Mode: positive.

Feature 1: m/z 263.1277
- 119.0860 | 417 [C9H11+]
- 133.1012 | 288 [C10H13+]
- 143.0858 | 287 [C11H11+]
- 145.1012 | 331 [C11H13+]
- 157.1013 | 330 [C12H13+]
- 159.1167 | 286 [C12H15+]
- 161.0962 | 502 [C11H13O+]
- 171.1168 | 312 [C13H15+ (loss of C2H4O4)]
- 175.0755 | 409 [C11H11O2+ (loss of C4H8O2)]
- 175.1120 | 605 [C12H15O+ (loss of C3H4O3)]
- 185.0961 | 289 [C13H13O+ (loss of C2H6O3)]
- 189.0910 | 604 [C12H13O2+ (loss of C3H6O2)]
- 189.1274 | 551 [C13H17O+ (loss of C2H2O3)]
- 203.0707 | 399 [C12H11O3+ (loss of C3H8O)]
- 203.1066 | 999 [C13H15O2+ (loss of C2H4O2)]
- 203.1434 | 562
- 217.1227 | 425 [C14H17O2+ (loss of CH2O2)]
- 231.1016 | 874 [C14H15O3+ (loss of CH4O)]
- 231.1374 | 458
- 245.1175 | 444 [C15H17O3+ (loss of H2O)]
- 245.1539 | 535
- 263.1281 | 903 [precursor]
Annotation: The ion is C15H19O4+. RT = 4.7 min

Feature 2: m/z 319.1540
- 81.0706 | 215 [C6H9+]
- 157.1015 | 219 [C12H13+]
- 171.1170 | 213 [C13H15+]
- 185.0963 | 190 [C13H13O+]
- 199.1121 | 307 [C14H15O+]
- 213.0918 | 191 [C14H13O2+]
- 213.1278 | 277 [C15H17O+]
- 227.1074 | 264 [C15H15O2+ (loss of C3H8O3)]
- 227.1435 | 207 [C16H19O+ (loss of C2H4O4)]
- 231.1378 | 212 [C15H19O2+ (loss of C3H4O3)]
- 241.0863 | 200 [C15H13O3+ (loss of C3H10O2)]
- 241.1227 | 343 [C16H17O2+ (loss of C2H6O3)]
- 245.1179 | 209 [C15H17O3+ (loss of C3H6O2)]
- 245.1536 | 212 [C16H21O2+ (loss of C2H2O3)]
- 259.0974 | 368 [C15H15O4+ (loss of C3H8O)]
- 259.1337 | 435 [C16H19O3+ (loss of C2H4O2)]
- 273.1495 | 341 [C17H21O3+ (loss of CH2O2)]
- 273.1854 | 189
- 287.1289 | 270 [C17H19O4+ (loss of CH4O)]
- 301.1444 | 422 [C18H21O4+ (loss of H2O)]
- 301.1811 | 334
- 319.1540 | 999 [precursor]
Annotation: The ion is C18H23O5+. RT = 4.5 min

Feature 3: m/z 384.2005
- 133.1013 | 354 [C10H13+]
- 215.1068 | 442
- 229.1227 | 559
- 243.1383 | 414 [C16H19O2+]
- 247.1326 | 419 [C15H19O3+]
- 257.1177 | 609 [C16H17O3+]
- 261.1485 | 409 [C16H21O3+]
- 271.1339 | 541 [C17H19O3+]
- 275.0922 | 366
- 275.1282 | 571 [C16H19O4+]
- 285.1133 | 358 [C17H17O4+ (loss of C2H13NO3)]
- 289.1442 | 862 [C17H21O4+ (loss of C2H9NO3)]
- 303.1597 | 376 [C18H23O4+ (loss of CH7NO3)]
- 307.1548 | 516 [C17H23O5+ (loss of C2H7NO2)]
- 317.1384 | 895 [C18H21O5+ (loss of CH9NO2)]
- 321.1705 | 415 [C18H25O5+ (loss of CH5NO2)]
- 331.1914 | 447
- 335.1122 | 401
- 335.1494 | 999 [C18H23O6+ (loss of CH7NO)]
- 349.1648 | 818 [C19H25O6+ (loss of H2O + NH3)]
- 349.2020 | 476
- 367.1753 | 602 [C19H27O7+ (loss of NH3)]
Annotation: Likely formula C19H26O7 ([M+NH4]+, ion C19H30NO7+). RT = 4.6 min

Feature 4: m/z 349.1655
- 107.0860 | 275 [C8H11+]
- 173.0961 | 278 [C12H13O+]
- 187.1120 | 290 [C13H15O+]
- 201.1276 | 304 [C14H17O+]
- 211.1119 | 295 [C15H15O+]
- 215.1071 | 336 [C14H15O2+]
- 225.1280 | 276 [C16H17O+]
- 229.1223 | 434 [C15H17O2+]
- 243.1378 | 401 [C16H19O2+]
- 257.0807 | 373
- 257.1173 | 384 [C16H17O3+ (loss of C3H8O3)]
- 271.1334 | 481 [C17H19O3+ (loss of C2H6O3)]
- 271.1689 | 267 [C18H23O2+ (loss of CH2O4)]
- 285.1855 | 260
- 289.1075 | 279 [C16H17O5+ (loss of C3H8O)]
- 289.1439 | 519 [C17H21O4+ (loss of C2H4O2)]
- 299.1280 | 360 [C18H19O4+ (loss of CH6O2)]
- 303.1600 | 276 [C18H23O4+ (loss of CH2O2)]
- 317.1390 | 509 [C18H21O5+ (loss of CH4O)]
- 331.1541 | 465 [C19H23O5+ (loss of H2O)]
- 331.1910 | 496
- 349.1636 | 999 [precursor]
Annotation: The ion is C19H25O6+. RT = 4.5 min

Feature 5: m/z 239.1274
- 85.0654 | 31
- 93.0705 | 36
- 95.0497 | 62 [C6H7O+]
- 95.0861 | 41 [C7H11+]
- 105.0340 | 999 [C7H5O+]
- 105.0702 | 37
- 113.0602 | 33
- 119.0859 | 59 [C9H11+]
- 121.1015 | 38
- 123.0807 | 79 [C8H11O+]
- 133.1015 | 70 [C10H13+]
- 147.0807 | 36
- 161.0961 | 67 [C11H13O+ (loss of C2H6O3)]
- 163.0755 | 814 [C10H11O2+ (loss of C3H8O2)]
- 165.0915 | 46 [C10H13O2+ (loss of C3H6O2)]
- 179.0707 | 40
- 179.1069 | 114 [C11H15O2+ (loss of C2H4O2)]
- 193.1225 | 31
- 207.1020 | 71 [C12H15O3+ (loss of CH4O)]
- 221.1176 | 44 [C13H17O3+ (loss of H2O)]
- 221.1538 | 36
- 239.1263 | 42 [precursor]
Annotation: Likely formula C13H18O4 ([M+H]+, ion C13H19O4+). Class: Benzene and substituted derivatives. RT = 4.5 min

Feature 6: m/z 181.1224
- 79.0549 | 43 [C6H7+]
- 81.0706 | 42 [C6H9+]
- 83.0498 | 27 [C5H7O+ (loss of C6H10O)]
- 91.0547 | 34 [C7H7+ (loss of C4H10O2)]
- 93.0705 | 116 [C7H9+ (loss of C4H8O2)]
- 95.0861 | 90 [C7H11+ (loss of C4H6O2)]
- 105.0702 | 22 [C8H9+ (loss of C3H8O2)]
- 107.0860 | 230 [C8H11+ (loss of C3H6O2)]
- 111.0445 | 185 [C6H7O2+ (loss of C5H10)]
- 116.9724 | 41
- 121.0651 | 68 [C8H9O+ (loss of C3H8O)]
- 121.1016 | 162 [C9H13+ (loss of C2H4O2)]
- 123.0808 | 45 [C8H11O+ (loss of C3H6O)]
- 125.0602 | 73 [C7H9O2+ (loss of C4H8)]
- 135.0811 | 54 [C9H11O+ (loss of C2H6O)]
- 135.1171 | 276 [C10H15+ (loss of CH2O2)]
- 139.0755 | 49 [C8H11O2+ (loss of C3H6)]
- 145.1013 | 86 [C11H13+ (loss of 2 H2O)]
- 149.0961 | 28 [C10H13O+ (loss of CH4O)]
- 153.1281 | 22 [C10H17O+ (loss of CO)]
- 163.1119 | 217 [C11H15O+ (loss of H2O)]
- 181.1225 | 999 [precursor]
Annotation: Likely formula C11H16O2 ([M+H]+, ion C11H17O2+). RT = 4.7 min

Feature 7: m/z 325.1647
- 119.0859 | 314 [C9H11+]
- 135.0805 | 317 [C9H11O+]
- 137.0599 | 389 [C8H9O2+]
- 145.1013 | 325 [C11H13+]
- 159.0809 | 313 [C11H11O+]
- 159.1172 | 330 [C12H15+]
- 173.0962 | 471 [C12H13O+]
- 177.0910 | 418 [C11H13O2+]
- 187.1120 | 449 [C13H15O+]
- 191.1068 | 455 [C12H15O2+]
- 205.1225 | 612 [C13H17O2+]
- 215.1070 | 579 [C14H15O2+]
- 219.1018 | 334 [C13H15O3+]
- 229.1223 | 428 [C15H17O2+ (loss of C2H8O4)]
- 233.0816 | 332
- 233.1173 | 999 [C14H17O3+ (loss of C3H8O3)]
- 247.1334 | 482 [C15H19O3+ (loss of C2H6O3)]
- 251.1278 | 441 [C14H19O4+ (loss of C3H6O2)]
- 265.1432 | 346 [C15H21O4+ (loss of C2H4O2)]
- 275.1281 | 468 [C16H19O4+ (loss of CH6O2)]
- 293.1389 | 365 [C16H21O5+ (loss of CH4O)]
- 307.1548 | 327 [C17H23O5+ (loss of H2O)]
Annotation: Likely formula C17H24O6 ([M+H]+, ion C17H25O6+). RT = 4.5 min

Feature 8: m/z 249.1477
- 105.0704 | 151 [C8H9+]
- 119.0859 | 164 [C9H11+]
- 131.0859 | 107 [C10H11+]
- 133.1014 | 189 [C10H13+]
- 143.0858 | 110 [C11H11+]
- 145.1013 | 158 [C11H13+]
- 147.0805 | 231 [C10H11O+]
- 147.1171 | 130 [C11H15+]
- 157.1012 | 146 [C12H13+ (loss of C3H8O3)]
- 161.0963 | 298 [C11H13O+ (loss of C4H8O2)]
- 161.1323 | 116 [C12H17+ (loss of C3H4O3)]
- 171.1169 | 137 [C13H15+ (loss of C2H6O3)]
- 175.0757 | 159 [C11H11O2+ (loss of C4H10O)]
- 175.1121 | 212 [C12H15O+ (loss of C3H6O2)]
- 185.1326 | 131 [C14H17+ (loss of CH2O2 + H2O)]
- 189.0914 | 237 [C12H13O2+ (loss of C3H8O)]
- 189.1276 | 301 [C13H17O+ (loss of C2H4O2)]
- 203.1066 | 109 [C13H15O2+ (loss of C2H6O)]
- 203.1433 | 284 [C14H19O+ (loss of CH2O2)]
- 213.1276 | 113 [C15H17O+ (loss of 2 H2O)]
- 231.1382 | 521 [C15H19O2+ (loss of H2O)]
- 249.1492 | 999 [precursor]
Annotation: The ion is C15H21O3+. Class: Prenol lipids. RT = 4.5 min

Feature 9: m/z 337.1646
- 151.0755 | 403 [C9H11O2+]
- 157.1012 | 309 [C12H13+]
- 161.0963 | 333 [C11H13O+]
- 171.1171 | 317 [C13H15+]
- 175.1119 | 307 [C12H15O+]
- 185.0970 | 303 [C13H13O+]
- 189.1273 | 301 [C13H17O+]
- 199.1119 | 346 [C14H15O+]
- 203.1069 | 350 [C13H15O2+]
- 217.1224 | 464 [C14H17O2+]
- 231.1021 | 363 [C14H15O3+]
- 231.1377 | 342 [C15H19O2+]
- 235.1326 | 557 [C14H19O3+]
- 245.0808 | 305
- 245.1177 | 441 [C15H17O3+ (loss of C3H8O3)]
- 259.1336 | 483 [C16H19O3+ (loss of C2H6O3)]
- 277.1079 | 338 [C15H17O5+ (loss of C3H8O)]
- 277.1441 | 443 [C16H21O4+ (loss of C2H4O2)]
- 287.1286 | 331 [C17H19O4+ (loss of CH6O2)]
- 305.1388 | 620 [C17H21O5+ (loss of CH4O)]
- 319.1910 | 313
- 337.1637 | 999 [precursor]
Annotation: The ion is C18H25O6+. RT = 4.6 min

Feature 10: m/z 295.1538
- 119.0858 | 370 [C9H11+]
- 133.1014 | 448 [C10H13+]
- 147.0803 | 397 [C10H11O+]
- 157.1013 | 415 [C12H13+]
- 159.1169 | 361 [C12H15+]
- 161.0964 | 546 [C11H13O+]
- 171.1174 | 398 [C13H15+]
- 175.0756 | 712 [C11H11O2+]
- 175.1119 | 745 [C12H15O+]
- 189.0911 | 504 [C12H13O2+]
- 189.1276 | 627 [C13H17O+]
- 203.0705 | 380
- 203.1068 | 738 [C13H15O2+ (loss of C3H8O3)]
- 217.1226 | 999 [C14H17O2+ (loss of C2H6O3)]
- 221.1167 | 518
- 235.0970 | 454 [C13H15O4+ (loss of C3H8O)]
- 235.1328 | 761 [C14H19O3+ (loss of C2H4O2)]
- 245.1173 | 572 [C15H17O3+ (loss of CH6O2)]
- 245.1534 | 418
- 263.1284 | 773 [C15H19O4+ (loss of CH4O)]
- 277.1443 | 500 [C16H21O4+ (loss of H2O)]
- 295.1549 | 630 [precursor]
Annotation: Likely formula C16H22O5 ([M+H]+, ion C16H23O5+). RT = 4.5 min

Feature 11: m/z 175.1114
- 79.0549 | 12 [C6H7+ (loss of C6H8O)]
- 81.0705 | 13 [C6H9+ (loss of C6H6O)]
- 91.0548 | 19 [C7H7+ (loss of C5H8O)]
- 93.0705 | 11 [C7H9+ (loss of C5H6O)]
- 95.0498 | 13 [C6H7O+ (loss of C6H8)]
- 105.0703 | 118 [C8H9+ (loss of C4H6O)]
- 117.0702 | 11 [C9H9+ (loss of C3H6O)]
- 119.0858 | 86 [C9H11+ (loss of C3H4O)]
- 121.0651 | 23 [C8H9O+ (loss of C4H6)]
- 129.0701 | 24 [C10H9+ (loss of C2H6O)]
- 131.0858 | 13 [C10H11+ (loss of C2H4O)]
- 133.0650 | 92 [C9H9O+ (loss of C3H6)]
- 133.1013 | 55 [C10H13+ (loss of C2H2O)]
- 142.0779 | 137 [C11H10+•]
- 145.0652 | 11 [C10H9O+ (loss of C2H6)]
- 145.1013 | 140 [C11H13+ (loss of CH2O)]
- 146.0728 | 21 [C10H10O+•]
- 147.0806 | 64 [C10H11O+ (loss of C2H4)]
- 147.1170 | 132 [C11H15+ (loss of CO)]
- 157.1013 | 127 [C12H13+ (loss of H2O)]
- 160.0885 | 61 [C11H12O+•]
- 175.1119 | 999 [precursor]
Annotation: The ion is C12H15O+. RT = 4.8 min

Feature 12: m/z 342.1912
- 119.0860 | 329 [C9H11+]
- 159.1167 | 342 [C12H15+]
- 187.1118 | 375 [C13H15O+]
- 205.1221 | 345 [C13H17O2+]
- 215.1071 | 450 [C14H15O2+]
- 219.1021 | 328
- 219.1375 | 333
- 229.1228 | 540 [C15H17O2+]
- 233.0817 | 453
- 233.1173 | 599 [C14H17O3+]
- 247.1330 | 732 [C15H19O3+ (loss of C2H9NO3)]
- 249.1489 | 463 [C15H21O3+ (loss of C2H7NO3)]
- 261.1505 | 354 [C16H21O3+ (loss of CH7NO3)]
- 265.1081 | 347 [C14H17O5+ (loss of C3H11NO)]
- 265.1435 | 342 [C15H21O4+ (loss of C2H7NO2)]
- 275.1281 | 738 [C16H19O4+ (loss of CH9NO2)]
- 279.1596 | 376 [C16H23O4+ (loss of CH5NO2)]
- 289.1804 | 313
- 293.1025 | 394
- 293.1389 | 840 [C16H21O5+ (loss of CH7NO)]
- 307.1546 | 999 [C17H23O5+ (loss of H2O + NH3)]
- 325.1651 | 420 [C17H25O6+ (loss of NH3)]
Annotation: Likely formula C17H24O6 ([M+NH4]+, ion C17H28NO6+). RT = 4.5 min

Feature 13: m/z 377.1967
- 107.0862 | 406 [C8H11+]
- 133.1012 | 346 [C10H13+]
- 135.0806 | 341 [C9H11O+]
- 147.0808 | 346 [C10H11O+]
- 149.0965 | 318 [C10H13O+]
- 161.0958 | 371 [C11H13O+]
- 201.1276 | 583 [C14H17O+]
- 239.1067 | 319
- 257.1183 | 376 [C16H17O3+]
- 285.1132 | 324
- 285.1495 | 415 [C18H21O3+ (loss of C3H8O3)]
- 299.1292 | 450 [C18H19O4+ (loss of C3H10O2)]
- 299.1648 | 518 [C19H23O3+ (loss of C2H6O3)]
- 317.1384 | 355 [C18H21O5+ (loss of C3H8O)]
- 317.1758 | 342 [C19H25O4+ (loss of C2H4O2)]
- 331.1907 | 340 [C20H27O4+ (loss of CH2O2)]
- 341.1749 | 336 [C21H25O4+ (loss of 2 H2O)]
- 345.1331 | 376
- 345.1721 | 330 [C20H25O5+ (loss of CH4O)]
- 359.1483 | 375
- 359.1857 | 583 [C21H27O5+ (loss of H2O)]
- 377.1965 | 999 [precursor]
Annotation: Likely formula C21H28O6 ([M+H]+, ion C21H29O6+). RT = 4.4 min

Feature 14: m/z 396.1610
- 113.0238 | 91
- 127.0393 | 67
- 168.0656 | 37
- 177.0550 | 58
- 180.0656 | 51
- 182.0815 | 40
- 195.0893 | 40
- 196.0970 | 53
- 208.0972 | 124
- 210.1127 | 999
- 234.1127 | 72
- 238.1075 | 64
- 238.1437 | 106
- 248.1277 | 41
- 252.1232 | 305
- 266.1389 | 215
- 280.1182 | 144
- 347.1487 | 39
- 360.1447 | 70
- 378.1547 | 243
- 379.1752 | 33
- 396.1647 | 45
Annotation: Unassigned. RT = 4.6 min

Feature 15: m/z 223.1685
- 93.0705 | 388 [C7H9+]
- 95.0860 | 223 [C7H11+]
- 105.0704 | 261 [C8H9+]
- 107.0861 | 568 [C8H11+]
- 109.1017 | 302 [C8H13+]
- 119.0858 | 207 [C9H11+]
- 121.0654 | 274 [C8H9O+]
- 121.1015 | 500 [C9H13+]
- 125.0963 | 484 [C8H13O+ (loss of C6H10O)]
- 133.1014 | 365 [C10H13+ (loss of C4H10O2)]
- 135.0808 | 332 [C9H11O+ (loss of C5H12O)]
- 135.1171 | 399 [C10H15+ (loss of C4H8O2)]
- 137.0959 | 219 [C9H13O+ (loss of C5H10O)]
- 145.1014 | 671 [C11H13+ (loss of C3H10O2)]
- 149.0964 | 384 [C10H13O+ (loss of C4H10O)]
- 163.0754 | 231
- 163.1119 | 926 [C11H15O+ (loss of C3H8O)]
- 187.1486 | 213 [C14H19+ (loss of 2 H2O)]
- 191.1070 | 500
- 205.1231 | 269
- 205.1589 | 999 [C14H21O+ (loss of H2O)]
- 223.1686 | 527 [precursor]
Annotation: The ion is C14H23O2+. RT = 4.8 min

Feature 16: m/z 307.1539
- 145.1014 | 270 [C11H13+]
- 159.0806 | 243 [C11H11O+]
- 159.1172 | 325 [C12H15+]
- 173.0965 | 307 [C12H13O+]
- 187.0761 | 243 [C12H11O2+]
- 187.1121 | 532 [C13H15O+]
- 201.0912 | 300 [C13H13O2+]
- 201.1277 | 366 [C14H17O+]
- 215.0710 | 256
- 215.1068 | 467 [C14H15O2+ (loss of C3H8O3)]
- 229.0870 | 237 [C14H13O3+ (loss of C3H10O2)]
- 229.1224 | 561 [C15H17O2+ (loss of C2H6O3)]
- 233.1176 | 346 [C14H17O3+ (loss of C3H6O2)]
- 247.0965 | 514 [C14H15O4+ (loss of C3H8O)]
- 247.1336 | 639 [C15H19O3+ (loss of C2H4O2)]
- 257.1177 | 246 [C16H17O3+ (loss of CH6O2)]
- 261.1487 | 260 [C16H21O3+ (loss of CH2O2)]
- 275.0924 | 273
- 275.1285 | 577 [C16H19O4+ (loss of CH4O)]
- 289.1440 | 421 [C17H21O4+ (loss of H2O)]
- 289.1803 | 405
- 307.1541 | 999 [precursor]
Annotation: The ion is C17H23O5+. RT = 4.5 min

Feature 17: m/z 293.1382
- 97.0653 | 246 [C6H9O+]
- 137.0597 | 363 [C8H9O2+]
- 145.1012 | 364 [C11H13+]
- 159.1170 | 411 [C12H15+]
- 173.0965 | 539 [C12H13O+]
- 177.0913 | 257 [C11H13O2+]
- 187.1122 | 424 [C13H15O+]
- 191.1068 | 282 [C12H15O2+]
- 201.0547 | 311
- 201.0910 | 419 [C13H13O2+ (loss of C3H8O3)]
- 205.1227 | 360 [C13H17O2+ (loss of C3H4O3)]
- 215.1070 | 782 [C14H15O2+ (loss of C2H6O3)]
- 215.1424 | 233
- 219.1017 | 355 [C13H15O3+ (loss of C3H6O2)]
- 233.0816 | 442 [C13H13O4+ (loss of C3H8O)]
- 233.1173 | 999 [C14H17O3+ (loss of C2H4O2)]
- 243.1016 | 677 [C15H15O3+ (loss of CH6O2)]
- 261.1126 | 900 [C15H17O4+ (loss of CH4O)]
- 261.1486 | 248
- 275.1283 | 300 [C16H19O4+ (loss of H2O)]
- 275.1640 | 304
- 293.1384 | 654 [precursor]
Annotation: The ion is C16H21O5+. RT = 4.7 min

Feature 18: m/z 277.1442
- 143.0853 | 79 [C11H11+]
- 145.1012 | 74 [C11H13+]
- 157.1015 | 106 [C12H13+]
- 161.0964 | 86 [C11H13O+]
- 171.1170 | 105 [C13H15+]
- 175.0757 | 142 [C11H11O2+]
- 175.1116 | 112 [C12H15O+]
- 185.0963 | 80 [C13H13O+ (loss of C3H8O3)]
- 189.0914 | 115 [C12H13O2+ (loss of C4H8O2)]
- 189.1276 | 301 [C13H17O+ (loss of C3H4O3)]
- 199.1125 | 134 [C14H15O+ (loss of C2H6O3)]
- 203.0704 | 129 [C12H11O3+ (loss of C4H10O)]
- 203.1068 | 124 [C13H15O2+ (loss of C3H6O2)]
- 217.0874 | 208 [C13H13O3+ (loss of C3H8O)]
- 217.1225 | 717 [C14H17O2+ (loss of C2H4O2)]
- 231.1379 | 140 [C15H19O2+ (loss of CH2O2)]
- 245.0809 | 79
- 245.1175 | 999 [C15H17O3+ (loss of CH4O)]
- 259.0971 | 138
- 259.1334 | 150 [C16H19O3+ (loss of H2O)]
- 259.1701 | 100
- 277.1439 | 383 [precursor]
Annotation: The ion is C16H21O4+. RT = 4.5 min

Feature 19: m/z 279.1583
- 131.0858 | 331 [C10H11+]
- 145.1014 | 342 [C11H13+]
- 159.0805 | 386 [C11H11O+]
- 159.1172 | 418 [C12H15+]
- 171.1378 | 406 [C10H19O2+]
- 172.1415 | 349
- 173.0963 | 319 [C12H13O+]
- 173.1324 | 350 [C13H17+]
- 173.1445 | 518
- 177.0912 | 351 [C11H13O2+]
- 187.0755 | 371
- 187.1119 | 479 [C13H15O+ (loss of C3H8O3)]
- 191.1070 | 472 [C12H15O2+ (loss of C4H8O2)]
- 201.1275 | 682 [C14H17O+ (loss of C2H6O3)]
- 205.1227 | 381 [C13H17O2+ (loss of C3H6O2)]
- 219.1022 | 509 [C13H15O3+ (loss of C3H8O)]
- 219.1378 | 820 [C14H19O2+ (loss of C2H4O2)]
- 229.1223 | 481 [C15H17O2+ (loss of CH6O2)]
- 233.1538 | 317 [C15H21O2+ (loss of CH2O2)]
- 247.1331 | 877 [C15H19O3+ (loss of CH4O)]
- 261.1493 | 415 [C16H21O3+ (loss of H2O)]
- 279.1597 | 999 [precursor]
Annotation: The ion is C16H23O4+. RT = 4.8 min

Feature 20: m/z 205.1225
- 91.0548 | 13 [C7H7+]
- 105.0704 | 25 [C8H9+]
- 107.0860 | 13 [C8H11+ (loss of C5H6O2)]
- 109.0654 | 29 [C7H9O+ (loss of C6H8O)]
- 117.0703 | 23 [C9H9+ (loss of C4H8O2)]
- 119.0857 | 13 [C9H11+ (loss of C4H6O2)]
- 131.0858 | 28 [C10H11+ (loss of C3H6O2)]
- 135.0807 | 21 [C9H11O+ (loss of C4H6O)]
- 145.0651 | 13 [C10H9O+ (loss of C3H8O)]
- 145.1013 | 140 [C11H13+ (loss of C2H4O2)]
- 149.0964 | 18 [C10H13O+ (loss of C3H4O)]
- 155.0854 | 14 [C12H11+ (loss of CH6O2)]
- 158.0728 | 20 [C11H10O+•]
- 159.1169 | 34 [C12H15+ (loss of CH2O2)]
- 163.0756 | 33 [C10H11O2+ (loss of C3H6)]
- 163.1117 | 18 [C11H15O+ (loss of C2H2O)]
- 173.0963 | 103 [C12H13O+ (loss of CH4O)]
- 177.0913 | 18 [C11H13O2+ (loss of C2H4)]
- 177.1274 | 21 [C12H17O+ (loss of CO)]
- 187.1121 | 33 [C13H15O+ (loss of H2O)]
- 187.1479 | 14
- 205.1226 | 999 [precursor]
Annotation: The ion is C13H17O2+. May be an in-source fragment of scan 15. RT = 4.8 min

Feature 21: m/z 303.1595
- 95.0859 | 144 [C7H11+]
- 135.0804 | 141 [C9H11O+]
- 145.1013 | 176 [C11H13+]
- 161.0963 | 169 [C11H13O+]
- 183.1166 | 191 [C14H15+]
- 197.0962 | 157 [C14H13O+]
- 201.0916 | 164 [C13H13O2+]
- 201.1269 | 182
- 215.1072 | 165 [C14H15O2+ (loss of C4H8O2)]
- 215.1431 | 180 [C15H19O+ (loss of C3H4O3)]
- 225.1278 | 161 [C16H17O+ (loss of C2H6O3)]
- 229.0864 | 213 [C14H13O3+ (loss of C4H10O)]
- 229.1221 | 261 [C15H17O2+ (loss of C3H6O2)]
- 243.0654 | 390
- 243.1017 | 388 [C15H15O3+ (loss of C3H8O)]
- 243.1380 | 449 [C16H19O2+ (loss of C2H4O2)]
- 257.1544 | 261 [C17H21O2+ (loss of CH2O2)]
- 271.0970 | 258
- 271.1287 | 164
- 285.1496 | 325 [C18H21O3+ (loss of H2O)]
- 285.1855 | 182
- 303.1592 | 999 [precursor]
Annotation: The ion is C18H23O4+. RT = 4.8 min

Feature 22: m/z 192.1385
- 91.0549 | 42 [C7H7+ (piece *c1cccc(C)c1)]
- 100.0763 | 163 [C5H10NO+ (piece *C(=O)N(CC)CC)]
- 119.0495 | 842 [C8H7O+ (piece *C(=O)c1cccc(C)c1)]
- 192.1385 | 999 [precursor]
Annotation: [M+H]+ of C12H17NO: DEET, CCN(CC)C(=O)c1cccc(C)c1. Class: Benzene and substituted derivatives. RT = 4.5 min.
Ranked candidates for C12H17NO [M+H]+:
  DEET, CCN(CC)C(=O)c1cccc(C)c1: 0.94
  not listed: 0.06

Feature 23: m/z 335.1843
- 95.0861 | 387 [C7H11+]
- 107.0858 | 318 [C8H11+]
- 119.0859 | 359 [C9H11+]
- 157.1012 | 311 [C12H13+]
- 159.1169 | 369 [C12H15+]
- 173.0966 | 341 [C12H13O+]
- 187.1116 | 340 [C13H15O+]
- 201.0911 | 370 [C13H13O2+]
- 215.1068 | 515 [C14H15O2+]
- 215.1423 | 353
- 229.1230 | 439 [C15H17O2+]
- 229.1593 | 319 [C16H21O+]
- 243.1013 | 490
- 243.1388 | 351 [C16H19O2+ (loss of C3H8O3)]
- 257.1168 | 319 [C16H17O3+ (loss of C3H10O2)]
- 257.1542 | 520 [C17H21O2+ (loss of C2H6O3)]
- 275.1284 | 466 [C16H19O4+ (loss of C3H8O)]
- 275.1619 | 348
- 303.1230 | 405
- 303.1597 | 676 [C18H23O4+ (loss of CH4O)]
- 317.1752 | 491 [C19H25O4+ (loss of H2O)]
- 335.1850 | 999 [precursor]
Annotation: The ion is C19H27O5+. RT = 4.8 min

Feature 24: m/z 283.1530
- 119.0858 | 229 [C9H11+]
- 135.0806 | 166 [C9H11O+]
- 145.1014 | 246 [C11H13+]
- 147.0807 | 224 [C10H11O+]
- 149.0963 | 183 [C10H13O+]
- 159.1171 | 205 [C12H15+]
- 163.0755 | 267 [C10H11O2+]
- 163.1119 | 330 [C11H15O+]
- 173.0964 | 180 [C12H13O+]
- 177.0912 | 196 [C11H13O2+]
- 181.0497 | 214 [C9H9O4+]
- 187.1117 | 175 [C13H15O+ (loss of C2H8O4)]
- 191.0706 | 216
- 191.1068 | 290 [C12H15O2+ (loss of C3H8O3)]
- 205.1226 | 549 [C13H17O2+ (loss of C2H6O3)]
- 219.1022 | 179 [C13H15O3+ (loss of C2H8O2)]
- 223.0966 | 187 [C12H15O4+ (loss of C3H8O)]
- 223.1322 | 258
- 233.1174 | 809 [C14H17O3+ (loss of CH6O2)]
- 251.0916 | 302
- 251.1280 | 708 [C14H19O4+ (loss of CH4O)]
- 283.1542 | 999 [precursor]
Annotation: Likely formula C15H22O5 ([M+H]+, ion C15H23O5+). RT = 4.6 min

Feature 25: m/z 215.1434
- 81.0706 | 80 [C6H9+]
- 95.0497 | 53 [C6H7O+]
- 109.0652 | 40 [C7H9O+]
- 119.0858 | 34 [C9H11+ (loss of C6H8O)]
- 127.0757 | 48
- 131.0861 | 29 [C10H11+ (loss of C5H8O)]
- 133.1013 | 29 [C10H13+ (loss of C5H6O)]
- 145.1014 | 66 [C11H13+ (loss of C4H6O)]
- 147.1168 | 30 [C11H15+ (loss of C4H4O)]
- 155.0857 | 36 [C12H11+ (loss of C3H8O)]
- 157.1014 | 45 [C12H13+ (loss of C3H6O)]
- 165.1274 | 28 [C11H17O+ (loss of C4H2)]
- 169.1015 | 39 [C13H13+ (loss of C2H6O)]
- 171.1170 | 39 [C13H15+ (loss of C2H4O)]
- 172.1247 | 35 [C13H16+•]
- 173.0963 | 118 [C12H13O+ (loss of C3H6)]
- 173.1327 | 141 [C13H17+ (loss of C2H2O)]
- 182.1092 | 84 [C14H14+•]
- 187.1121 | 30 [C13H15O+ (loss of C2H4)]
- 187.1484 | 45 [C14H19+ (loss of CO)]
- 197.1328 | 171 [C15H17+ (loss of H2O)]
- 215.1434 | 999 [precursor]
Annotation: The ion is C15H19O+. Class: Prenol lipids. RT = 4.7 min

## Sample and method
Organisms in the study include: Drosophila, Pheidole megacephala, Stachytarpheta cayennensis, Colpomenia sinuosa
MS platform: Q Exactive
Latitude and longitude as deposited: 21.64 N, 158.06 W
Material: seawater dissolved organic matter
Method: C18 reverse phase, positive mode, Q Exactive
Extract: methanol (100%)
Dataset: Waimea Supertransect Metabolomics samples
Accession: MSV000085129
